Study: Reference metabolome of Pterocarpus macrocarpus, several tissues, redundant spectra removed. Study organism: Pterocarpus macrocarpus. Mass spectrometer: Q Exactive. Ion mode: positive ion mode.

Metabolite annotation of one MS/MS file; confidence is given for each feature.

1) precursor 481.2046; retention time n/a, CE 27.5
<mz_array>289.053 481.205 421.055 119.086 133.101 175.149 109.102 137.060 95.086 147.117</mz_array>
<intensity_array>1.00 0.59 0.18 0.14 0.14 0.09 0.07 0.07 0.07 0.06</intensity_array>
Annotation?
Likely formula C22H34O10 ([M+Na]+, ion C22H34NaO10+). Estimated probability 0.93.
Assigned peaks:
- 481.205: C22H34NaO10+ precursor
- 289.053: C9H14NaO9+ loss of C13H20O
- 175.149: C13H19+
- 147.117: C11H15+
- 137.060: C8H9O2+
- 133.101: C10H13+
- 119.086: C9H11+
- 109.102: C8H13+
- 95.086: C7H11+

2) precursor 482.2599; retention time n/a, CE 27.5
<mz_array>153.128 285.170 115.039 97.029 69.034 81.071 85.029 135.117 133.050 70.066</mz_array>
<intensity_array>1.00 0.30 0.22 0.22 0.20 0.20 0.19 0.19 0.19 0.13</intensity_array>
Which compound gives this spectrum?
Likely formula C21H36O11 ([M+NH4]+, ion C21H40NO11+). Estimated probability 0.92.
Assigned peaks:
- 285.170: C15H25O5+ loss of C6H15NO6
- 153.128: C10H17O+
- 135.117: C10H15+
- 133.050: C5H9O4+
- 115.039: C5H7O3+
- 97.029: C5H5O2+
- 85.029: C4H5O2+
- 81.071: C6H9+
- 69.034: C4H5O+
Possible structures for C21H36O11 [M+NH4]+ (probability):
- C=CC1(C)CCC(C(C)(C)OC2OC(COC3OCC(O)(CO)C3O)C(O)C(O)C2O)O1: 0.13
- CC1(C)C2CCC(O)(COC3OC(COC4OCC(O)(CO)C4O)C(O)C(O)C3O)C1C2: 0.04
- CC1(C)OC2(C)CCC1CC2OC1OC(COC2OCC(O)(CO)C2O)C(O)C(O)C1O: 0.04
- Linalool oxide D 3-[apiosyl-(1->6)-glucoside], C=CC1(C)CCC(OC2OC(COC3OCC(O)(CO)C3O)C(O)C(O)C2O)C(C)(C)O1: 0.04
- other: 0.75

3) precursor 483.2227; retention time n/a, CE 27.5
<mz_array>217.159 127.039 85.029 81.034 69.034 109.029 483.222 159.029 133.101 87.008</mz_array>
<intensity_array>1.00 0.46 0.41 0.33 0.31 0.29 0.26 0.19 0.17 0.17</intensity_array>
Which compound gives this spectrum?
Composition C24H35O10+; not identified further. Estimated probability 0.99.
Assigned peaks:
- 483.222: C24H35O10+ precursor
- 217.159: C15H21O+
- 159.029: C6H7O5+
- 133.101: C10H13+
- 127.039: C6H7O3+
- 109.029: C6H5O2+
- 87.008: C3H3O3+
- 85.029: C4H5O2+
- 81.034: C5H5O+
- 69.034: C4H5O+

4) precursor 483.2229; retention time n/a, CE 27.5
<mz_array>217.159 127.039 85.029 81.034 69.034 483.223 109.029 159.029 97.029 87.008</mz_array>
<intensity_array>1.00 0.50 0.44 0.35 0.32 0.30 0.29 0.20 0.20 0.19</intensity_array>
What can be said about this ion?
Composition C24H35O10+; not identified further. Estimated probability 0.99.
Assigned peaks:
- 483.223: C24H35O10+ precursor
- 217.159: C15H21O+
- 159.029: C6H7O5+
- 127.039: C6H7O3+
- 109.029: C6H5O2+
- 97.029: C5H5O2+
- 87.008: C3H3O3+
- 85.029: C4H5O2+
- 81.034: C5H5O+
- 69.034: C4H5O+

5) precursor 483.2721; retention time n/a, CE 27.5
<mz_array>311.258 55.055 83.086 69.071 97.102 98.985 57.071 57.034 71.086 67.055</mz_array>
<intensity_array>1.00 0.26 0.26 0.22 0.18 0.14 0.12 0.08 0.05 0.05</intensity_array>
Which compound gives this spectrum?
Likely formula C22H43O9P ([M+H]+, ion C22H44O9P+). Estimated probability 0.98.
Assigned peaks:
- 311.258: C19H35O3+ loss of C3H9O6P
- 98.985: H4O4P+
- 97.102: C7H13+
- 83.086: C6H11+
- 71.086: C5H11+
- 69.071: C5H9+
- 67.055: C5H7+
- 57.071: C4H9+
- 57.034: C3H5O+
- 55.055: C4H7+

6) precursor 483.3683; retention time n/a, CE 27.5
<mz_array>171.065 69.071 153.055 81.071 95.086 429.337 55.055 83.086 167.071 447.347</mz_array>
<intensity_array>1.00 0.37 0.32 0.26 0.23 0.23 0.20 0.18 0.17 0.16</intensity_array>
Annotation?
Likely formula C28H50O6 ([M+H]+, ion C28H51O6+). Estimated probability 0.94.
Assigned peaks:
- 447.347: C28H47O4+ loss of 2 H2O
- 429.337: C28H45O3+ loss of 3 H2O
- 171.065: C8H11O4+
- 167.071: C9H11O3+
- 153.055: C8H9O3+
- 95.086: C7H11+
- 83.086: C6H11+
- 81.071: C6H9+
- 69.071: C5H9+
- 55.055: C4H7+
Possible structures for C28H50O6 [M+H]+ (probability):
- CCCCCCCCCCCCCCCC(O)CC1CC(O)CC2(CC3OC(=O)CCC3O2)O1: 0.13
- CC(=CCCCOC1=C(O)C(=O)OC1C(O)CO)CCCC(C)CCCC(C)CCCC(C)C: 0.07
- other: 0.80

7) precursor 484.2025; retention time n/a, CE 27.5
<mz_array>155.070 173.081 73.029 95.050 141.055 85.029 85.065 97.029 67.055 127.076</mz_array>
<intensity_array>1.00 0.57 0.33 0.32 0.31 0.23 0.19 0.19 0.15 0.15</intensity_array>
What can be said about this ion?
Likely formula C19H30O13 ([M+NH4]+, ion C19H34NO13+). Estimated probability 0.92.
Assigned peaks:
- 173.081: C8H13O4+
- 155.070: C8H11O3+
- 141.055: C7H9O3+
- 127.076: C7H11O2+
- 97.029: C5H5O2+
- 95.050: C6H7O+
- 85.065: C5H9O+
- 85.029: C4H5O2+
- 73.029: C3H5O2+
- 67.055: C5H7+

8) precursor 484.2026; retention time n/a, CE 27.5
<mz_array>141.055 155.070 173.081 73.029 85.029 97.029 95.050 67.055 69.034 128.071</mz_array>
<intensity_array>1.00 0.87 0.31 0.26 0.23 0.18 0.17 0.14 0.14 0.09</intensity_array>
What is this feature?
Likely formula C19H30O13 ([M+NH4]+, ion C19H34NO13+). Estimated probability 0.94.
Assigned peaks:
- 173.081: C8H13O4+
- 155.070: C8H11O3+
- 141.055: C7H9O3+
- 97.029: C5H5O2+
- 95.050: C6H7O+
- 85.029: C4H5O2+
- 73.029: C3H5O2+
- 69.034: C4H5O+
- 67.055: C5H7+

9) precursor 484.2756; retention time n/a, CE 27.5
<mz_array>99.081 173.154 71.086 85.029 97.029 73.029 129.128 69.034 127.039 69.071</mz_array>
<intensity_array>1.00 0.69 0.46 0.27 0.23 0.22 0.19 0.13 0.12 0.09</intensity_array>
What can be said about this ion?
Likely formula C21H38O11 ([M+NH4]+, ion C21H42NO11+). Class: Fatty Acyls. Estimated probability 0.95.
Assigned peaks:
- 173.154: C10H21O2+
- 129.128: C8H17O+
- 127.039: C6H7O3+
- 99.081: C6H11O+
- 97.029: C5H5O2+
- 85.029: C4H5O2+
- 73.029: C3H5O2+
- 71.086: C5H11+
- 69.071: C5H9+
- 69.034: C4H5O+

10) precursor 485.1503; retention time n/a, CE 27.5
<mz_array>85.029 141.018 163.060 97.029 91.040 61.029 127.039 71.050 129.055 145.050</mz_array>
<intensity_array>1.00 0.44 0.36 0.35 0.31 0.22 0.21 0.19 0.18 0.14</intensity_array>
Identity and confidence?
Composition C18H29O15+; not identified further. Estimated probability 0.99.
Assigned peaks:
- 163.060: C6H11O5+
- 145.050: C6H9O4+
- 141.018: C6H5O4+
- 129.055: C6H9O3+
- 127.039: C6H7O3+
- 97.029: C5H5O2+
- 91.040: C3H7O3+
- 85.029: C4H5O2+
- 71.050: C4H7O+
- 61.029: C2H5O2+

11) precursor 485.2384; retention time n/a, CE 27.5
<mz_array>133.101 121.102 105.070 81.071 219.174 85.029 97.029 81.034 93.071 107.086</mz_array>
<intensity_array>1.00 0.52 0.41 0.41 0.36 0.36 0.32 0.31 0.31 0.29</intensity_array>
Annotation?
Composition C24H37O10+; not identified further. Estimated probability 0.98.
Assigned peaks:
- 219.174: C15H23O+
- 133.101: C10H13+
- 121.102: C9H13+
- 107.086: C8H11+
- 105.070: C8H9+
- 97.029: C5H5O2+
- 93.071: C7H9+
- 85.029: C4H5O2+
- 81.071: C6H9+
- 81.034: C5H5O+

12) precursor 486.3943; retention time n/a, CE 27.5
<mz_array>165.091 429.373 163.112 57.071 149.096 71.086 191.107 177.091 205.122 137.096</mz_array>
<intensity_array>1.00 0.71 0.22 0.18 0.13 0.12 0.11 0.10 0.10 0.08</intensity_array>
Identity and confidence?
Composition C31H52NO3+; not identified further. Class: Prenol lipids. Estimated probability 0.95.
Assigned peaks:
- 429.373: C29H49O2+ loss of C2H3NO
- 205.122: C13H17O2+
- 191.107: C12H15O2+
- 177.091: C11H13O2+
- 165.091: C10H13O2+
- 163.112: C11H15O+
- 149.096: C10H13O+
- 137.096: C9H13O+
- 71.086: C5H11+
- 57.071: C4H9+

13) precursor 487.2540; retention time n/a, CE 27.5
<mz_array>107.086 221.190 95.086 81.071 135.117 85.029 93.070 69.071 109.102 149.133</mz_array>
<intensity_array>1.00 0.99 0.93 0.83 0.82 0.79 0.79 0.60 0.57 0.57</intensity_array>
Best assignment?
Composition C24H39O10+; not identified further. Estimated probability 0.95.
Assigned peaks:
- 221.190: C15H25O+
- 149.133: C11H17+
- 135.117: C10H15+
- 109.102: C8H13+
- 107.086: C8H11+
- 95.086: C7H11+
- 93.070: C7H9+
- 85.029: C4H5O2+
- 81.071: C6H9+
- 69.071: C5H9+

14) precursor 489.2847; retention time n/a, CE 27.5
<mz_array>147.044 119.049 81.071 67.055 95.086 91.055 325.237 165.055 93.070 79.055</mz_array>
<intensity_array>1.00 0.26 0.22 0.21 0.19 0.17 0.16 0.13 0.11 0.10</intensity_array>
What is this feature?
Composition C28H41O7+; not identified further. Estimated probability 0.99.
Assigned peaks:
- 325.237: C19H33O4+ loss of C9H8O3
- 165.055: C9H9O3+
- 147.044: C9H7O2+
- 119.049: C8H7O+
- 95.086: C7H11+
- 93.070: C7H9+
- 91.055: C7H7+
- 81.071: C6H9+
- 79.055: C6H7+
- 67.055: C5H7+

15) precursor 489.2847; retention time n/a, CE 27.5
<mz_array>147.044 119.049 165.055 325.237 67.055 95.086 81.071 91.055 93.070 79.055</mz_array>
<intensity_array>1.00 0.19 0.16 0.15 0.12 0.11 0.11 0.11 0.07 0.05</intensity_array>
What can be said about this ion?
Composition C28H41O7+; not identified further. Estimated probability 0.99.
Assigned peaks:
- 165.055: C9H9O3+
- 147.044: C9H7O2+
- 119.049: C8H7O+
- 95.086: C7H11+
- 93.070: C7H9+
- 91.055: C7H7+
- 81.071: C6H9+
- 79.055: C6H7+
- 67.055: C5H7+

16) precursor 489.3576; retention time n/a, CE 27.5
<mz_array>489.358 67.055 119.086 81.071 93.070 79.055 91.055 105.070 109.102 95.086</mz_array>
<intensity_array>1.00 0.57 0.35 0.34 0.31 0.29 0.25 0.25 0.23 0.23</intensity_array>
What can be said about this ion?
Composition C30H49O5+; not identified further. Estimated probability 1.00.
Assigned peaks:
- 489.358: C30H49O5+ precursor
- 119.086: C9H11+
- 109.102: C8H13+
- 105.070: C8H9+
- 95.086: C7H11+
- 93.070: C7H9+
- 91.055: C7H7+
- 81.071: C6H9+
- 79.055: C6H7+
- 67.055: C5H7+

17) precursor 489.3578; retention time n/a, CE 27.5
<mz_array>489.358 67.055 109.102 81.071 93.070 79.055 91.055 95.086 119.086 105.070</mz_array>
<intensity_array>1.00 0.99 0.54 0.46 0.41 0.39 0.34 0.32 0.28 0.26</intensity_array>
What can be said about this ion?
Composition C30H49O5+; not identified further. Estimated probability 1.00.
Assigned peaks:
- 489.358: C30H49O5+ precursor
- 119.086: C9H11+
- 109.102: C8H13+
- 105.070: C8H9+
- 95.086: C7H11+
- 93.070: C7H9+
- 91.055: C7H7+
- 81.071: C6H9+
- 79.055: C6H7+
- 67.055: C5H7+

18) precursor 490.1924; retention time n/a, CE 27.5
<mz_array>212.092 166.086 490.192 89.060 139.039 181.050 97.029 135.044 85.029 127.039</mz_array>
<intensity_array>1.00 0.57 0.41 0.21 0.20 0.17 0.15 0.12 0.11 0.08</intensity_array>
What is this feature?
Best ion formula, uncertain: C21H32NO12+. Estimated probability 0.89.
Assigned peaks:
- 490.192: C21H32NO12+ precursor
- 212.092: C10H14NO4+
- 181.050: C9H9O4+
- 166.086: C9H12NO2+
- 139.039: C7H7O3+
- 135.044: C8H7O2+
- 127.039: C6H7O3+
- 97.029: C5H5O2+
- 89.060: C4H9O2+
- 85.029: C4H5O2+

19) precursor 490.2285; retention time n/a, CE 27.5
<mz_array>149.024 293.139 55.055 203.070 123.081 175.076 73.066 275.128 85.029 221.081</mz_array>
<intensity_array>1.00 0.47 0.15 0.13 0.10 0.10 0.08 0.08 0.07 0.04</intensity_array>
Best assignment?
Likely formula C22H32O11 ([M+NH4]+, ion C22H36NO11+). Estimated probability 0.98.
Assigned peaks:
- 293.139: C16H21O5+ loss of C6H15NO6
- 221.081: C12H13O4+
- 203.070: C12H11O3+
- 175.076: C11H11O2+
- 149.024: C8H5O3+
- 123.081: C8H11O+
- 85.029: C4H5O2+
- 73.066: C4H9O+
- 55.055: C4H7+

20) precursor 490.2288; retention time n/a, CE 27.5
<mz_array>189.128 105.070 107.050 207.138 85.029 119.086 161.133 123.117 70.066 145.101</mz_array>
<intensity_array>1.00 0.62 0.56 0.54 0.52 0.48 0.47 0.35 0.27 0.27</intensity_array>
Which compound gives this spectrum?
Composition C22H36NO11+; not identified further. Estimated probability 0.98.
Assigned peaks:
- 207.138: C13H19O2+
- 189.128: C13H17O+
- 161.133: C12H17+
- 145.101: C11H13+
- 123.117: C9H15+
- 119.086: C9H11+
- 107.050: C7H7O+
- 105.070: C8H9+
- 85.029: C4H5O2+
